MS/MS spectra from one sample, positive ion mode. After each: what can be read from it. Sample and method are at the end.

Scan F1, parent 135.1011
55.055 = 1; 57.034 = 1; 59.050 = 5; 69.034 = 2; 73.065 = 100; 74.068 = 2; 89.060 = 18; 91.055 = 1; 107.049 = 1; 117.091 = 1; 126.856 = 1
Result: Ion formula C6H15O3+; adduct and structure open. Class: Organooxygen compounds. Confidence 1.00. Eluted at 557 s.
Fragment ions: 59.050 C3H7O+ loss of C3H8O2 | 73.065 C4H9O+ loss of C2H6O2 | 89.060 C4H9O2+ loss of C2H6O

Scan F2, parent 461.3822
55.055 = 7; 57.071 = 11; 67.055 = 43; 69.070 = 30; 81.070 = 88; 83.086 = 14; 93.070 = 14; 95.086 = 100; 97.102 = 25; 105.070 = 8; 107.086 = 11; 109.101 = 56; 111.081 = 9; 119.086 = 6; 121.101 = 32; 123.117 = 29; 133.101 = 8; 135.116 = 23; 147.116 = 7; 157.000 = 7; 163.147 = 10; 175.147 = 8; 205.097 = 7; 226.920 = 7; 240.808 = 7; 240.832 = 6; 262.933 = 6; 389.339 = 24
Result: C26H53O6+; most likely C26H52O6 as [M+H]+. No structure assigned. Confidence 0.93. Eluted at 569 s.
Ranked candidates for C26H52O6 [M+H]+: CCCCCCCCCC(O)C(O)CCC(O)C(O)CCCCCCCCCCC(=O)O (in silico), p=0.09 | 2,16,17,21-tetrahydroxyhexacosanoic acid, CCCCCC(O)CCCC(O)C(O)CCCCCCCCCCCCCC(O)C(=O)O, p=0.05 | something else, p=0.86
Fragment ions: 55.055 C4H7+ | 57.071 C4H9+ | 67.055 C5H7+ | 69.070 C5H9+ | 81.070 C6H9+ | 83.086 C6H11+ | 93.070 C7H9+ | 95.086 C7H11+ | 97.102 C7H13+ | 105.070 C8H9+ | 107.086 C8H11+ | 109.101 C8H13+ | 111.081 C7H11O+ | 119.086 C9H11+ | 121.101 C9H13+ | 123.117 C9H15+ | 133.101 C10H13+ | 135.116 C10H15+ | 147.116 C11H15+ | 163.147 C12H19+ | 175.147 C13H19+ | 389.339 C26H45O2+ loss of H8O4

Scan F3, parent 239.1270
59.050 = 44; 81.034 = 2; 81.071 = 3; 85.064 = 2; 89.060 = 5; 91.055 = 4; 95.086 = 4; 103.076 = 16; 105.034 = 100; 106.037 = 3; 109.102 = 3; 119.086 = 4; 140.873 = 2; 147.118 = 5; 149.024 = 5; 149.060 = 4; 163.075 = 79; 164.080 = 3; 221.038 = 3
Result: C13H19O4+; most likely C13H18O4 as [M+H]+. No structure assigned. Confidence 0.99. Eluted at 560 s.
Ranked candidates for C13H18O4 [M+H]+: 2-[2-(2-methoxyethoxy)ethoxy]-1-phenylethanone, COCCOCCOCC(=O)c1ccccc1, p=0.14 | 1-(2-hydroxypropoxy)propan-2-yl benzoate, CC(O)COCC(C)OC(=O)c1ccccc1, p=0.09 | something else, p=0.77
Fragment ions: 59.050 C3H7O+ | 89.060 C4H9O2+ | 91.055 C7H7+ | 103.076 C5H11O2+ | 105.034 C7H5O+ | 119.086 C9H11+ | 163.075 C10H11O2+ loss of C3H8O2

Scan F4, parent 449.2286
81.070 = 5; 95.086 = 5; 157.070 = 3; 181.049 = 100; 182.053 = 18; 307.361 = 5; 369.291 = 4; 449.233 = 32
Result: Ion formula C26H34NaO5+; adduct and structure open. Another ion of the same compound would help confirm this. Confidence 0.97. Eluted at 569 s.
Fragment ions: 81.070 C6H9+ | 95.086 C7H11+ | 181.049 C9H9O4+ | 449.233 C26H34NaO5+ (precursor)

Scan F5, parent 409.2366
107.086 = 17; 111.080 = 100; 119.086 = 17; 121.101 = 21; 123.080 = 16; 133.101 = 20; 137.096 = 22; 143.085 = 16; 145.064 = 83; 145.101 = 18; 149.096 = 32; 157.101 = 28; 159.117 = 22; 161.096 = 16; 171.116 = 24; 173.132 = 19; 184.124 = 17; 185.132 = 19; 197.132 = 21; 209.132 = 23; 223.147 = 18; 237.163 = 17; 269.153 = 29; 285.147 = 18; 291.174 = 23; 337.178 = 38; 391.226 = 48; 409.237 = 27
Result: Ion formula probably C26H33O4+. Confidence 0.78. Eluted at 573 s.
Fragment ions: 107.086 C8H11+ | 111.080 C7H11O+ | 119.086 C9H11+ | 121.101 C9H13+ | 123.080 C8H11O+ | 133.101 C10H13+ | 137.096 C9H13O+ | 143.085 C11H11+ | 145.064 C10H9O+ | 145.101 C11H13+ | 149.096 C10H13O+ | 157.101 C12H13+ | 159.117 C12H15+ | 161.096 C11H13O+ | 171.116 C13H15+ | 173.132 C13H17+ | 184.124 C14H16+• | 185.132 C14H17+ | 197.132 C15H17+ | 209.132 C16H17+ | 223.147 C17H19+ | 237.163 C18H21+ | 269.153 C18H21O2+ | 285.147 C18H21O3+ | 291.174 C21H23O+ | 337.178 C22H25O3+ loss of C4H8O | 391.226 C26H31O3+ loss of H2O | 409.237 C26H33O4+ (precursor)

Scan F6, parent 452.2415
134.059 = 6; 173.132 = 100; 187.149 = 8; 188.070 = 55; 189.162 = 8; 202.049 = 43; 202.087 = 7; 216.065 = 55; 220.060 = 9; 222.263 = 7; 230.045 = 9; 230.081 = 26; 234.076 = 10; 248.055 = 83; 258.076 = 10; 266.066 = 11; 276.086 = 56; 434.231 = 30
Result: Ion formula probably C27H34NO5+. Another ion of the same compound would help confirm this. Confidence 0.78. Eluted at 586 s.
Fragment ions: 134.059 C8H8NO+ | 173.132 C13H17+ | 188.070 C11H10NO2+ | 202.049 C11H8NO3+ | 202.087 C12H12NO2+ | 216.065 C12H10NO3+ | 220.060 C11H10NO4+ | 230.045 C12H8NO4+ | 230.081 C13H12NO3+ | 234.076 C12H12NO4+ | 248.055 C12H10NO5+ | 258.076 C14H12NO4+ | 276.086 C14H14NO5+ | 434.231 C27H32NO4+ loss of H2O

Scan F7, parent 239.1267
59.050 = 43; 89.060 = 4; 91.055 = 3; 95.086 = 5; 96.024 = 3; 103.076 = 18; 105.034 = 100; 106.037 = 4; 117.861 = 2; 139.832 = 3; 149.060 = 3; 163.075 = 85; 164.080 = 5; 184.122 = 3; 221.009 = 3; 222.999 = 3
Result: C13H19O4+; most likely C13H18O4 as [M+H]+. No structure assigned. Confidence 0.99. Eluted at 576 s.
Ranked candidates for C13H18O4 [M+H]+: 2-[2-(2-methoxyethoxy)ethoxy]-1-phenylethanone, COCCOCCOCC(=O)c1ccccc1, p=0.14 | 1-(2-hydroxypropoxy)propan-2-yl benzoate, CC(O)COCC(C)OC(=O)c1ccccc1, p=0.09 | something else, p=0.77
Fragment ions: 59.050 C3H7O+ | 95.086 C7H11+ | 103.076 C5H11O2+ | 105.034 C7H5O+ | 163.075 C10H11O2+ loss of C3H8O2

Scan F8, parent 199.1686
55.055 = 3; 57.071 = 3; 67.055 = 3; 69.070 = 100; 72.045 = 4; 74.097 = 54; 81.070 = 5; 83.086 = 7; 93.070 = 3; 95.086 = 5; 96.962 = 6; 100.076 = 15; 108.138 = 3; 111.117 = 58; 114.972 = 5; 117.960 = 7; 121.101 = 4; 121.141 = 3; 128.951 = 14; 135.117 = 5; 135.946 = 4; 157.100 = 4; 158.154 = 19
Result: C12H23O2+; most likely C12H22O2 as [M+H]+. No structure assigned. Confidence 0.95. Eluted at 583 s.
Fragment ions: 69.070 C5H9+ | 81.070 C6H9+ | 83.086 C6H11+ | 95.086 C7H11+ | 111.117 C8H15+ loss of C4H8O2 | 121.101 C9H13+ loss of C3H10O2 | 135.117 C10H15+ loss of C2H8O2

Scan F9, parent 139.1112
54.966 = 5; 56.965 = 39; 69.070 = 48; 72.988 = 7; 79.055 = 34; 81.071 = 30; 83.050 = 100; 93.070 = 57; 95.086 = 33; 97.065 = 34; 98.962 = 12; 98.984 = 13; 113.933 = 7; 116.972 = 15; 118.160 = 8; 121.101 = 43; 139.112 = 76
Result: Ion formula C9H15O+; adduct and structure open. Confidence 1.00. Eluted at 558 s.
Ranked candidates for C9H14O [M+H]+: 2,4-Nonadienal, CCCCC=CC=CC=O, p=0.15 | Isophorone, CC1=CC(=O)CC(C)(C)C1, p=0.10 | CC(C)C1C=CC(=O)CC1, p=0.04 | something else, p=0.71
Fragment ions: 69.070 C5H9+ loss of C4H6O | 79.055 C6H7+ loss of C3H8O | 81.071 C6H9+ loss of C3H6O | 83.050 C5H7O+ loss of C4H8 | 93.070 C7H9+ loss of C2H6O | 95.086 C7H11+ loss of C2H4O | 97.065 C6H9O+ loss of C3H6 | 121.101 C9H13+ loss of H2O | 139.112 C9H15O+ (precursor)

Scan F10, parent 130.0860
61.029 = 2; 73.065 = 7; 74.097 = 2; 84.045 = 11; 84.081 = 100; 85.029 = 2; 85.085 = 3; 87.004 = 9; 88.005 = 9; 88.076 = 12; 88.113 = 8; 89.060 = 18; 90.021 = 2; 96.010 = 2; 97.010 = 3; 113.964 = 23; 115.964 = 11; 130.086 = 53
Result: C6H12NO2+; most likely C6H11NO2 as [M+H]+. No structure assigned. Confidence 0.98. Eluted at 577 s.
Ranked candidates for C6H11NO2 [M+H]+: Pipecolic acid, O=C(O)C1CCCCN1, p=0.19 | cycloleucine, NC1(C(=O)O)CCCC1, p=0.07 | N-Methyl-L-proline, CN1CCCC1C(=O)O, p=0.04 | 2-iminohexanoic acid, CCCCC(=N)C(=O)O, p=0.04 | something else, p=0.66
Fragment ions: 73.065 C4H9O+ loss of C2H3NO | 84.045 C4H6NO+ loss of C2H6O | 84.081 C5H10N+ loss of CH2O2 | 88.076 C4H10NO+ loss of C2H2O | 89.060 C4H9O2+ loss of C2H3N | 130.086 C6H12NO2+ (precursor)

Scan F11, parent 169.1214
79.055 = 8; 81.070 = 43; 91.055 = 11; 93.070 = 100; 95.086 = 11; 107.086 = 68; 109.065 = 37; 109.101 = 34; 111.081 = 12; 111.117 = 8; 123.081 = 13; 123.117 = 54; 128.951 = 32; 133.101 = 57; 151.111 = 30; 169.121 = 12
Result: C10H17O2+; most likely C10H16O2 as [M+H]+. No structure assigned. Confidence 0.96. Eluted at 586 s.
Fragment ions: 79.055 C6H7+ loss of C4H10O2 | 81.070 C6H9+ loss of C4H8O2 | 91.055 C7H7+ loss of C3H10O2 | 93.070 C7H9+ loss of C3H8O2 | 95.086 C7H11+ loss of C3H6O2 | 107.086 C8H11+ loss of C2H6O2 | 109.065 C7H9O+ loss of C3H8O | 109.101 C8H13+ loss of C2H4O2 | 111.081 C7H11O+ loss of C3H6O | 111.117 C8H15+ loss of C2H2O2 | 123.081 C8H11O+ loss of C2H6O | 123.117 C9H15+ loss of CH2O2 | 133.101 C10H13+ loss of 2 H2O | 151.111 C10H15O+ loss of H2O | 169.121 C10H17O2+ (precursor)

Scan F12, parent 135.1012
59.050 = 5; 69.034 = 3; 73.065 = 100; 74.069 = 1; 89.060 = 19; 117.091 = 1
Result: Ion formula C6H15O3+; adduct and structure open. Confidence 1.00. Eluted at 578 s.
Fragment ions: 59.050 C3H7O+ loss of C3H8O2 | 73.065 C4H9O+ loss of C2H6O2 | 89.060 C4H9O2+ loss of C2H6O

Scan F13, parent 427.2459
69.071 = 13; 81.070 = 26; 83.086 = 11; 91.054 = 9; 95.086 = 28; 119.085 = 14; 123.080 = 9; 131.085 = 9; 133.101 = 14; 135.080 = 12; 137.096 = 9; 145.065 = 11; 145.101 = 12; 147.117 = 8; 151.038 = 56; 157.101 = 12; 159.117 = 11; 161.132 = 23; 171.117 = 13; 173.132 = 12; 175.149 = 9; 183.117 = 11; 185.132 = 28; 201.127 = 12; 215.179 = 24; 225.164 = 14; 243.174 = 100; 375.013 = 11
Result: Ion formula C26H35O5+; adduct and structure open. Confidence 0.99. Eluted at 572 s.
Fragment ions: 69.071 C5H9+ | 81.070 C6H9+ | 83.086 C6H11+ | 91.054 C7H7+ | 95.086 C7H11+ | 119.085 C9H11+ | 123.080 C8H11O+ | 131.085 C10H11+ | 133.101 C10H13+ | 135.080 C9H11O+ | 137.096 C9H13O+ | 145.065 C10H9O+ | 145.101 C11H13+ | 147.117 C11H15+ | 151.038 C8H7O3+ | 157.101 C12H13+ | 159.117 C12H15+ | 161.132 C12H17+ | 171.117 C13H15+ | 173.132 C13H17+ | 175.149 C13H19+ | 183.117 C14H15+ | 185.132 C14H17+ | 201.127 C14H17O+ | 215.179 C16H23+ | 225.164 C17H21+ | 243.174 C17H23O+

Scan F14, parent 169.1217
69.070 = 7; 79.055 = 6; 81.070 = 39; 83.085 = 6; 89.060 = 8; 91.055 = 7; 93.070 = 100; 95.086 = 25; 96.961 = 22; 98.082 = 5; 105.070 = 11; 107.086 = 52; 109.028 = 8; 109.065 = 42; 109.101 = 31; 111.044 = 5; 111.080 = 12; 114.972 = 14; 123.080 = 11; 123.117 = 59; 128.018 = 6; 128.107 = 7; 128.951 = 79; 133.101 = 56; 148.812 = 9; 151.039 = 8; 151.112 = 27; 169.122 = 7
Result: C10H17O2+; most likely C10H16O2 as [M+H]+. No structure assigned. Confidence 0.96. Eluted at 566 s.
Fragment ions: 69.070 C5H9+ | 79.055 C6H7+ loss of C4H10O2 | 81.070 C6H9+ loss of C4H8O2 | 83.085 C6H11+ loss of C4H6O2 | 91.055 C7H7+ loss of C3H10O2 | 93.070 C7H9+ loss of C3H8O2 | 95.086 C7H11+ loss of C3H6O2 | 105.070 C8H9+ loss of C2H8O2 | 107.086 C8H11+ loss of C2H6O2 | 109.065 C7H9O+ loss of C3H8O | 109.101 C8H13+ loss of C2H4O2 | 111.044 C6H7O2+ loss of C4H10 | 111.080 C7H11O+ loss of C3H6O | 123.080 C8H11O+ loss of C2H6O | 123.117 C9H15+ loss of CH2O2 | 133.101 C10H13+ loss of 2 H2O | 151.112 C10H15O+ loss of H2O | 169.122 C10H17O2+ (precursor)

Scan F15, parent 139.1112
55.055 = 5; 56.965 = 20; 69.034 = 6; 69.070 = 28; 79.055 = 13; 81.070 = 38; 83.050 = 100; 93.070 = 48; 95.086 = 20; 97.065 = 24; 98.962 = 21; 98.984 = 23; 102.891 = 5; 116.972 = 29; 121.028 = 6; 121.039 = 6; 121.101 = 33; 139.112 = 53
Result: Ion formula C9H15O+; adduct and structure open. Confidence 1.00. Eluted at 569 s.
Fragment ions: 55.055 C4H7+ loss of C5H8O | 69.034 C4H5O+ loss of C5H10 | 69.070 C5H9+ loss of C4H6O | 79.055 C6H7+ loss of C3H8O | 81.070 C6H9+ loss of C3H6O | 83.050 C5H7O+ loss of C4H8 | 93.070 C7H9+ loss of C2H6O | 95.086 C7H11+ loss of C2H4O | 97.065 C6H9O+ loss of C3H6 | 121.101 C9H13+ loss of H2O | 139.112 C9H15O+ (precursor)

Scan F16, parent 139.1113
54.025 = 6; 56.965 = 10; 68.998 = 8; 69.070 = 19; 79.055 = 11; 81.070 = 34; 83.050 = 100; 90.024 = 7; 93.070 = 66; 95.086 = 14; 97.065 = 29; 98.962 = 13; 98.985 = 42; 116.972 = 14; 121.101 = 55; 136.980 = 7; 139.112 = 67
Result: Ion formula C9H15O+; adduct and structure open. Confidence 1.00. Eluted at 579 s.
Ranked candidates for C9H14O [M+H]+: 2,4-Nonadienal, CCCCC=CC=CC=O, p=0.15 | Isophorone, CC1=CC(=O)CC(C)(C)C1, p=0.10 | CC(C)C1C=CC(=O)CC1, p=0.04 | something else, p=0.71
Fragment ions: 69.070 C5H9+ loss of C4H6O | 79.055 C6H7+ loss of C3H8O | 81.070 C6H9+ loss of C3H6O | 83.050 C5H7O+ loss of C4H8 | 93.070 C7H9+ loss of C2H6O | 95.086 C7H11+ loss of C2H4O | 97.065 C6H9O+ loss of C3H6 | 121.101 C9H13+ loss of H2O | 139.112 C9H15O+ (precursor)

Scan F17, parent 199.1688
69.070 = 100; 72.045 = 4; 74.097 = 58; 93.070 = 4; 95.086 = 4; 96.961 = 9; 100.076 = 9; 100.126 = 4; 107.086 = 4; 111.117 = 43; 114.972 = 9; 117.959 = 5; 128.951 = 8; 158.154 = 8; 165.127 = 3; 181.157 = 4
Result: C12H23O2+; most likely C12H22O2 as [M+H]+. No structure assigned. Confidence 0.95. Eluted at 572 s.
Fragment ions: 69.070 C5H9+ | 107.086 C8H11+ loss of C4H12O2 | 111.117 C8H15+ loss of C4H8O2

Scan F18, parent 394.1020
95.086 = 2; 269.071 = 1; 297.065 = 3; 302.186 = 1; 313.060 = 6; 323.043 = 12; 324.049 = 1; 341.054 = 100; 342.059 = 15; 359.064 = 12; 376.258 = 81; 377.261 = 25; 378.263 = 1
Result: Unassigned. Eluted at 558 s.

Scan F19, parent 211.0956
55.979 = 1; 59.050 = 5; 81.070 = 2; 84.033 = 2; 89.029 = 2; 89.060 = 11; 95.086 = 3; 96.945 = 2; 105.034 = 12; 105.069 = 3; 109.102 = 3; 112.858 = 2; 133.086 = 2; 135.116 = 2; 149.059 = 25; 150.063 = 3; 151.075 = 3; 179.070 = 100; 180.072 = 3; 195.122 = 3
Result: C11H15O4+; most likely C11H14O4 as [M+H]+. No structure assigned. Class: Benzene and substituted derivatives. Confidence 0.98. Eluted at 564 s.
Fragment ions: 59.050 C3H7O+ | 89.060 C4H9O2+ | 105.034 C7H5O+ | 149.059 C9H9O2+ loss of C2H6O2 | 179.070 C10H11O3+ loss of CH4O

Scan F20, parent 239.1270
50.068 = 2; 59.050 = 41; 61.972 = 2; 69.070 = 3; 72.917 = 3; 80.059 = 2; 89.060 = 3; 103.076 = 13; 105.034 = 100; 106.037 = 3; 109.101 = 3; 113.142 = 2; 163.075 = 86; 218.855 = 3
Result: C13H19O4+; most likely C13H18O4 as [M+H]+. No structure assigned. Confidence 0.99. Eluted at 587 s.
Ranked candidates for C13H18O4 [M+H]+: 2-[2-(2-methoxyethoxy)ethoxy]-1-phenylethanone, COCCOCCOCC(=O)c1ccccc1, p=0.14 | 1-(2-hydroxypropoxy)propan-2-yl benzoate, CC(O)COCC(C)OC(=O)c1ccccc1, p=0.09 | something else, p=0.77
Fragment ions: 59.050 C3H7O+ | 103.076 C5H11O2+ | 105.034 C7H5O+ | 163.075 C10H11O2+ loss of C3H8O2

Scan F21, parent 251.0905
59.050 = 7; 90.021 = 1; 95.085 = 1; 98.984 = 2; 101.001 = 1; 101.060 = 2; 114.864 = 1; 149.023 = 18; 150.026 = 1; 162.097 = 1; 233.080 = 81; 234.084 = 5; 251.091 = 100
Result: C13H15O5+; most likely C13H14O5 as [M+H]+. No structure assigned. Confidence 0.95. Eluted at 585 s.
Ranked candidates for C13H14O5 [M+H]+: Citrinin, CC1=c2c(C)c(O)c(C(=O)O)c(O)c2=COC1C, p=0.29 | 4-(1,3-benzodioxol-5-yl)-3,3-dimethyl-4-oxobutanoic acid, CC(C)(CC(=O)O)C(=O)c1ccc2c(c1)OCO2, p=0.05 | 4-(1,3-benzodioxol-5-yl)-2,3-dimethyl-4-oxobutanoic acid, CC(C(=O)O)C(C)C(=O)c1ccc2c(c1)OCO2, p=0.05 | 4-(1,3-benzodioxol-5-yl)-2,2-dimethyl-4-oxobutanoic acid, CC(C)(CC(=O)c1ccc2c(c1)OCO2)C(=O)O, p=0.05 | something else, p=0.56
Fragment ions: 59.050 C3H7O+ | 149.023 C8H5O3+ | 233.080 C13H13O4+ loss of H2O | 251.091 C13H15O5+ (precursor)

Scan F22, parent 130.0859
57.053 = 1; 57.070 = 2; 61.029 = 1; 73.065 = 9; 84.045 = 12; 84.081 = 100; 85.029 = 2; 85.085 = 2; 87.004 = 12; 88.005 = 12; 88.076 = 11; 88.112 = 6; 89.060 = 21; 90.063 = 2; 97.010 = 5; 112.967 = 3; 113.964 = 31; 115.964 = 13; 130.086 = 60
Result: C6H12NO2+; most likely C6H11NO2 as [M+H]+. No structure assigned. Class: Carboxylic acids and derivatives. Confidence 0.98. Eluted at 567 s.
Ranked candidates for C6H11NO2 [M+H]+: Pipecolic acid, O=C(O)C1CCCCN1, p=0.19 | cycloleucine, NC1(C(=O)O)CCCC1, p=0.07 | N-Methyl-L-proline, CN1CCCC1C(=O)O, p=0.04 | 2-iminohexanoic acid, CCCCC(=N)C(=O)O, p=0.04 | something else, p=0.66
Fragment ions: 73.065 C4H9O+ loss of C2H3NO | 84.045 C4H6NO+ loss of C2H6O | 84.081 C5H10N+ loss of CH2O2 | 88.076 C4H10NO+ loss of C2H2O | 89.060 C4H9O2+ loss of C2H3N | 130.086 C6H12NO2+ (precursor)

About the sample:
Listed for the study as a whole: Bacteria, Fungi
MS platform: Q Exactive Plus
Study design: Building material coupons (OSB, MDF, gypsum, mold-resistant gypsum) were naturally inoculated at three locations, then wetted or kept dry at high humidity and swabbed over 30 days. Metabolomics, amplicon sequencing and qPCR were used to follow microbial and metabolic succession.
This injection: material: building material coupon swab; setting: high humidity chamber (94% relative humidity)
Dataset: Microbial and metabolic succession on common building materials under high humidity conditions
